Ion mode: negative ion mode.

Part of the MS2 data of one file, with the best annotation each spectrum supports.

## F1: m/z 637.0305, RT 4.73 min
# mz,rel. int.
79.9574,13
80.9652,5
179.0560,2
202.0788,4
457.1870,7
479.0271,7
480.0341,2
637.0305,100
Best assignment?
No annotation.

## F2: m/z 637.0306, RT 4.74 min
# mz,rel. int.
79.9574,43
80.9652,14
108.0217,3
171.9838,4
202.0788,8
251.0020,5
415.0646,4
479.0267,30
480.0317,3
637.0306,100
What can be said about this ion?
No confident match or formula.

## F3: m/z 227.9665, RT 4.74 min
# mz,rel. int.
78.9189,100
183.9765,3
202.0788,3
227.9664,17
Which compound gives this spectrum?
Likely formula C8H8BrNO2 ([M-H]-, ion C8H7BrNO2-). (p = 0.99).
Fragment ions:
- 227.9664 precursor
- 78.9189 Br-

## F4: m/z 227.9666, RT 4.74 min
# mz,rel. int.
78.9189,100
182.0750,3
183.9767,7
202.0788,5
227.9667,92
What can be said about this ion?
Likely formula C8H8BrNO2 ([M-H]-, ion C8H7BrNO2-). (p = 0.99).
Fragment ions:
- 227.9667 precursor
- 183.9767 C7H7BrN-
- 78.9189 Br-

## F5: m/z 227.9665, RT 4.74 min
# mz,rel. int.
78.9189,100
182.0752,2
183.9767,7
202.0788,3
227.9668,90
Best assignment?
Likely formula C8H8BrNO2 ([M-H]-, ion C8H7BrNO2-). (p = 0.99).
Fragment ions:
- 227.9668 precursor
- 183.9767 C7H7BrN-
- 78.9189 Br-

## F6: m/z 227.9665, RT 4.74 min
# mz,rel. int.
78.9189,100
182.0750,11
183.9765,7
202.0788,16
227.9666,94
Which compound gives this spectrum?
Likely formula C8H8BrNO2 ([M-H]-, ion C8H7BrNO2-). (p = 0.99).
Fragment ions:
- 227.9666 precursor
- 183.9765 C7H7BrN-
- 78.9189 Br-

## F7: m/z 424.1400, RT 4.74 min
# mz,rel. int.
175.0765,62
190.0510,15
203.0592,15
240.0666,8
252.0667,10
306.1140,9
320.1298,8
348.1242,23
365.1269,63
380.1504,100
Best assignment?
Likely formula C23H23NO7 ([M-H]-, ion C23H22NO7-). (p = 0.98).
Fragment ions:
- 380.1504 C22H22NO5-
- 365.1269 C21H19NO5-•
- 348.1242 C21H18NO4-
- 320.1298 C20H18NO3-
- 306.1140 C19H16NO3-
- 252.0667 C15H10NO3-
- 240.0666 C14H10NO3-
- 203.0592 C11H9NO3-•
- 190.0510 C10H8NO3-
- 175.0765 C11H11O2-

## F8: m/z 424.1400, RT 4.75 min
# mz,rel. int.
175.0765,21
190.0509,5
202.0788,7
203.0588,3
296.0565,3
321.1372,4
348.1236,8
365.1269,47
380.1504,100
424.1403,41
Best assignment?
Likely formula C23H23NO7 ([M-H]-, ion C23H22NO7-). (p = 0.99).
Fragment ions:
- 424.1403 precursor
- 380.1504 C22H22NO5-
- 365.1269 C21H19NO5-•
- 348.1236 C21H18NO4-
- 190.0509 C10H8NO3-
- 175.0765 C11H11O2-

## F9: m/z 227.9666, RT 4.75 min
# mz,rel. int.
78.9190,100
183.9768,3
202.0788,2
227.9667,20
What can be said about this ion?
Likely formula C8H8BrNO2 ([M-H]-, ion C8H7BrNO2-). (p = 0.99).
Fragment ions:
- 227.9667 precursor
- 78.9190 Br-

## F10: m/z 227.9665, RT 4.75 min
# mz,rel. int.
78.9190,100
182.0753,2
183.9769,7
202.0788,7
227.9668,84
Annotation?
Likely formula C8H8BrNO2 ([M-H]-, ion C8H7BrNO2-). (p = 0.99).
Fragment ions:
- 227.9668 precursor
- 183.9769 C7H7BrN-
- 78.9190 Br-

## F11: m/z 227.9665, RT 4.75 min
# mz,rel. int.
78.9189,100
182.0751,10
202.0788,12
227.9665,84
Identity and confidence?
Likely formula C8H8BrNO2 ([M-H]-, ion C8H7BrNO2-). (p = 0.99).
Fragment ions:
- 227.9665 precursor
- 78.9189 Br-

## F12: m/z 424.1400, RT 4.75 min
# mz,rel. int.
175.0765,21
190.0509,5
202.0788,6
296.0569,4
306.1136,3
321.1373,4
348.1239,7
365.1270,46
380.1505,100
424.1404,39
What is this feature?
Likely formula C23H23NO7 ([M-H]-, ion C23H22NO7-). (p = 0.99).
Fragment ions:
- 424.1404 precursor
- 380.1505 C22H22NO5-
- 365.1270 C21H19NO5-•
- 348.1239 C21H18NO4-
- 190.0509 C10H8NO3-
- 175.0765 C11H11O2-

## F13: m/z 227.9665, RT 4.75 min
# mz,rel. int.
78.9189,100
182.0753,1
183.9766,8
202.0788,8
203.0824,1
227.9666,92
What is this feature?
Likely formula C8H8BrNO2 ([M-H]-, ion C8H7BrNO2-). (p = 0.99).
Fragment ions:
- 227.9666 precursor
- 183.9766 C7H7BrN-
- 78.9189 Br-

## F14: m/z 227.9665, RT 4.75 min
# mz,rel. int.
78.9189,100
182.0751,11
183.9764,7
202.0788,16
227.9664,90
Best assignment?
Likely formula C8H8BrNO2 ([M-H]-, ion C8H7BrNO2-). (p = 0.99).
Fragment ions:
- 227.9664 precursor
- 183.9764 C7H7BrN-
- 78.9189 Br-

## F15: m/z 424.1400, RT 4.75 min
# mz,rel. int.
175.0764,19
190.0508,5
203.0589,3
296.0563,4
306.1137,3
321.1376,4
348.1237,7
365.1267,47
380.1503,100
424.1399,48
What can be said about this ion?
Likely formula C23H23NO7 ([M-H]-, ion C23H22NO7-). (p = 0.99).
Fragment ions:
- 424.1399 precursor
- 380.1503 C22H22NO5-
- 365.1267 C21H19NO5-•
- 348.1237 C21H18NO4-
- 190.0508 C10H8NO3-
- 175.0764 C11H11O2-

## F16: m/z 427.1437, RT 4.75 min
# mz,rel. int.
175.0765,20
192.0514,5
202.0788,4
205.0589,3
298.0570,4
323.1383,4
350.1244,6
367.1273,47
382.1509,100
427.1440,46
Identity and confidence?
Unassigned.

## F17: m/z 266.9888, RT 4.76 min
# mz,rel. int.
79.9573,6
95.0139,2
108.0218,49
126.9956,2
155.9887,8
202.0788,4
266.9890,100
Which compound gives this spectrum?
Likely formula C12H9ClO3S ([M-H]-, ion C12H8ClO3S-). Class: Benzene and substituted derivatives. (p = 0.98).
Fragment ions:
- 266.9890 precursor
- 155.9887 C6H4O3S-•
- 126.9956 C6H4ClO-
- 108.0218 C6H4O2-•
- 95.0139 C5H3O2-
Chance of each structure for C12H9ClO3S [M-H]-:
- 4-(4-chlorophenyl)sulfonylphenol, O=S(=O)(c1ccc(O)cc1)c1ccc(Cl)cc1: 0.16
- 2-(4-chlorophenyl)sulfonylphenol, O=S(=O)(c1ccc(Cl)cc1)c1ccccc1O (in silico): 0.04
- none of these: 0.80

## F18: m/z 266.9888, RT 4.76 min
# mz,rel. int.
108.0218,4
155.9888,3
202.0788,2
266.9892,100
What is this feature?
Likely formula C12H9ClO3S ([M-H]-, ion C12H8ClO3S-). Class: Benzene and substituted derivatives. (p = 0.98).
Fragment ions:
- 266.9892 precursor
- 155.9888 C6H4O3S-•
- 108.0218 C6H4O2-•
Chance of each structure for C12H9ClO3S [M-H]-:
- 4-(4-chlorophenyl)sulfonylphenol, O=S(=O)(c1ccc(O)cc1)c1ccc(Cl)cc1: 0.16
- 2-(4-chlorophenyl)sulfonylphenol, O=S(=O)(c1ccc(Cl)cc1)c1ccccc1O (in silico): 0.04
- none of these: 0.80

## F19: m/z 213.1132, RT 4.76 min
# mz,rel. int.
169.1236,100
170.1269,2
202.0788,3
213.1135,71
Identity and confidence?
Likely formula C11H18O4 ([M-H]-, ion C11H17O4-). (p = 0.94).
Fragment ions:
- 213.1135 precursor
- 169.1236 C10H17O2-

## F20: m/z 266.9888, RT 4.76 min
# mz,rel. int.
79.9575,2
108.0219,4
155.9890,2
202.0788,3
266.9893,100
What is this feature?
Likely formula C12H9ClO3S ([M-H]-, ion C12H8ClO3S-). Class: Benzene and substituted derivatives. (p = 0.99).
Fragment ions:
- 266.9893 precursor
- 155.9890 C6H4O3S-•
- 108.0219 C6H4O2-•
Chance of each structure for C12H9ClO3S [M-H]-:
- 4-(4-chlorophenyl)sulfonylphenol, O=S(=O)(c1ccc(O)cc1)c1ccc(Cl)cc1: 0.16
- 2-(4-chlorophenyl)sulfonylphenol, O=S(=O)(c1ccc(Cl)cc1)c1ccccc1O (in silico): 0.04
- none of these: 0.80
